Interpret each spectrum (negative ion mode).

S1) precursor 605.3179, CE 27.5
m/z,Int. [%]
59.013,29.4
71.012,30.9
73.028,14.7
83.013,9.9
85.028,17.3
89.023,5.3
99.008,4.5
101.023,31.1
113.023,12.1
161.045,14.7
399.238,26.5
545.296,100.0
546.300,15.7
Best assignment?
Unassigned.

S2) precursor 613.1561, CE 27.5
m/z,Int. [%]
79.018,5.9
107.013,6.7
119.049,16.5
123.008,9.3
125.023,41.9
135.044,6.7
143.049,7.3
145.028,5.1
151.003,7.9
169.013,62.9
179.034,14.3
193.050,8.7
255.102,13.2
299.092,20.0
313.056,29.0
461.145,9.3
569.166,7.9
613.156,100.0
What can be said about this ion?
The ion is C30H29O14-. Confidence 1.00.
Peak assignments: 169.013 = C7H5O5- | 179.034 = C9H7O4- | 193.050 = C10H9O4- | 255.102 = C16H15O3- | 299.092 = C17H15O5- | 313.056 = C13H13O9- | 461.145 = C23H25O10- | 569.166 = C29H29O12- (CO2 lost) | 613.156 = precursor

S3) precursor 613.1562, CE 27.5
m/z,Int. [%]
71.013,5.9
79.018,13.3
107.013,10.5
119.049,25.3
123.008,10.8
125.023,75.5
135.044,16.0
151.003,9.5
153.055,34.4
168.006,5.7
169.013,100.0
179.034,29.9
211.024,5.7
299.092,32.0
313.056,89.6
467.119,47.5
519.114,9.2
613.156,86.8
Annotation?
The ion is C30H29O14-. Confidence 1.00.
Peak assignments: 153.055 = C8H9O3- | 169.013 = C7H5O5- | 179.034 = C9H7O4- | 211.024 = C9H7O6- | 299.092 = C17H15O5- | 313.056 = C13H13O9- | 467.119 = C21H23O12- | 519.114 = C24H23O13- (C6H6O lost) | 613.156 = precursor

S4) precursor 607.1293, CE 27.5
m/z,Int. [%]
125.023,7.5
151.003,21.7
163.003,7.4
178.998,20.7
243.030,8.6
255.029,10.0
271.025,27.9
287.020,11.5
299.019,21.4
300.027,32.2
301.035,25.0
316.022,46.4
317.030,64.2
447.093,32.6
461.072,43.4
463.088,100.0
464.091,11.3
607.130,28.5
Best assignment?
Likely formula C27H28O16 ([M-H]-, ion C27H27O16-). Confidence 1.00.
Peak assignments: 243.030 = C13H7O5- | 300.027 = C15H8O7-• | 301.035 = C15H9O7- | 316.022 = C15H8O8-• | 317.030 = C15H9O8- | 447.093 = C21H19O11- | 461.072 = C21H17O12- | 463.088 = C21H19O12- | 607.130 = precursor

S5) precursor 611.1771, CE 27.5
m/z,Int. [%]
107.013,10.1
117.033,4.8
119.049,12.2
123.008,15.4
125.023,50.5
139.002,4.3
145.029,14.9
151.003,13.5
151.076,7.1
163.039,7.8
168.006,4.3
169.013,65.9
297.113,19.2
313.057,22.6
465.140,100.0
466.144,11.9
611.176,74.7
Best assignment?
Likely formula C31H32O13 ([M-H]-, ion C31H31O13-). Confidence 1.00.
Peak assignments: 145.029 = C9H5O2- | 151.076 = C9H11O2- | 163.039 = C9H7O3- | 169.013 = C7H5O5- | 297.113 = C18H17O4- | 313.057 = C13H13O9- | 465.140 = C22H25O11- | 611.176 = precursor

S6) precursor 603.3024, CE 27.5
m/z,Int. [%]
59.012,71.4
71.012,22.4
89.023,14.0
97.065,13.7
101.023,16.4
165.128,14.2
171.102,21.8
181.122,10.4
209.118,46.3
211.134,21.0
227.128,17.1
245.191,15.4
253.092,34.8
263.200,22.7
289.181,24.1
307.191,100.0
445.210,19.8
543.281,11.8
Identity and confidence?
The ion is C29H47O13-. Confidence 0.96.
Peak assignments: 165.128 = C11H17O- | 171.102 = C9H15O3- | 209.118 = C12H17O3- | 211.134 = C12H19O3- | 245.191 = C17H25O- | 253.092 = C9H17O8- | 289.181 = C18H25O3- | 307.191 = C18H27O4- | 543.281 = C27H43O11- (C2H4O2 lost)

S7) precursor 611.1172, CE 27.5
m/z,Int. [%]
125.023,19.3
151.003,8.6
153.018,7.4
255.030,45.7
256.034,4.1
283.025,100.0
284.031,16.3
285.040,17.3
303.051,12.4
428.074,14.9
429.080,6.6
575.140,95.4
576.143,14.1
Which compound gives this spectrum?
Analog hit: Kaempferitrin | CC1OC(Oc2cc(O)c3c(=O)c(OC4OC(C)C(O)C(O)C4O)c(-c4ccc(O)cc4)oc3c2)C(O)C(O)C1O | [M+Cl]- | delta -2.0157 | -H2. (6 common, 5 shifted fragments) Ion C27H28ClO14-, neutral C27H28O14. The link is tentative. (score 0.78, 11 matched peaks).
Peak assignments: 285.040 = C15H9O6- | 428.074 = C21H16O10-• | 575.140 = C27H27O14- (HCl lost)

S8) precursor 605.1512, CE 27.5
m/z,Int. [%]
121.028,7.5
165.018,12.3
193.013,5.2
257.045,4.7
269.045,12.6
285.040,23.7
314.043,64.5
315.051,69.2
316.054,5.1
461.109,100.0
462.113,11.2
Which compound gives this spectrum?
Likely formula C28H30O15 ([M-H]-, ion C28H29O15-). Confidence 0.99.
Peak assignments: 165.018 = C8H5O4- | 193.013 = C9H5O5- | 257.045 = C14H9O5- | 269.045 = C15H9O5- | 285.040 = C15H9O6- | 314.043 = C16H10O7-• | 315.051 = C16H11O7- | 461.109 = C22H21O11-

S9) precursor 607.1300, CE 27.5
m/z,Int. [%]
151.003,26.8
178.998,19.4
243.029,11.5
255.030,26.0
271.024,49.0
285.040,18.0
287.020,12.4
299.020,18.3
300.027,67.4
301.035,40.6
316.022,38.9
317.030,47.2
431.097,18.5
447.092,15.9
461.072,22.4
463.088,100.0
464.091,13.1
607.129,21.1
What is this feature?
Likely formula C27H28O16 ([M-H]-, ion C27H27O16-). Confidence 0.99.
Peak assignments: 243.029 = C13H7O5- | 285.040 = C15H9O6- | 300.027 = C15H8O7-• | 301.035 = C15H9O7- | 316.022 = C15H8O8-• | 317.030 = C15H9O8- | 447.092 = C21H19O11- | 461.072 = C21H17O12- | 463.088 = C21H19O12- | 607.129 = precursor

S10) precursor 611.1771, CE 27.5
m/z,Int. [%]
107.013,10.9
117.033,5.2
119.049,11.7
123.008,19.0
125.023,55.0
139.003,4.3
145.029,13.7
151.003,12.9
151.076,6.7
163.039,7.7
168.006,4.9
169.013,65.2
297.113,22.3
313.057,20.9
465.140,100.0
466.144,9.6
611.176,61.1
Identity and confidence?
The ion is C31H31O13-. Confidence 1.00.
Peak assignments: 145.029 = C9H5O2- | 151.076 = C9H11O2- | 169.013 = C7H5O5- | 297.113 = C18H17O4- | 313.057 = C13H13O9- | 465.140 = C22H25O11- | 611.176 = precursor

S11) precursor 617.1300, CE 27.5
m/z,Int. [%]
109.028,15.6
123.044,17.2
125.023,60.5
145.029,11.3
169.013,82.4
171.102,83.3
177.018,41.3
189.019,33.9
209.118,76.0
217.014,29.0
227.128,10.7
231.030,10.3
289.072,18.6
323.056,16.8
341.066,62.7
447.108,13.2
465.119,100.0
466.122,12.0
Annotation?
Likely formula C32H26O13 ([M-H]-, ion C32H25O13-). Confidence 0.99.
Peak assignments: 145.029 = C9H5O2- | 169.013 = C7H5O5- | 177.018 = C9H5O4- | 231.030 = C12H7O5- | 289.072 = C15H13O6- | 323.056 = C18H11O6- | 341.066 = C18H13O7- | 447.108 = C25H19O8- | 465.119 = C25H21O9-

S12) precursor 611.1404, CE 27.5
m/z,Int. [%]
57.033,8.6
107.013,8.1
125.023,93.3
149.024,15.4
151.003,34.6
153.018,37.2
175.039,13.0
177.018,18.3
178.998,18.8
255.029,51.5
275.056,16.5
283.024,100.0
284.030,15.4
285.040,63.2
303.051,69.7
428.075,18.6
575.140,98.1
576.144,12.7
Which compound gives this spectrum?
Likely formula C30H28O14 ([M-H]-, ion C30H27O14-). Confidence 0.95.
Chance of each structure for C30H28O14 [M-H]-: 0.13 O=C(C=Cc1ccc(O)cc1)OCC1OC(Oc2cc(O)c3c(c2)OC(c2ccc(O)c(O)c2)C(O)C3=O)C(O)C(O)C1O (in silico) | 0.87 something else
Peak assignments: 149.024 = C8H5O3- | 175.039 = C10H7O3- | 177.018 = C9H5O4- | 275.056 = C14H11O6- | 285.040 = C15H9O6- | 303.051 = C15H11O7- | 428.075 = C21H16O10-•

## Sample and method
Study organism: Cheniella glauca
Instrument: Q Exactive
Study: Reference metabolome of Cheniella glauca, several tissues, redundant spectra removed
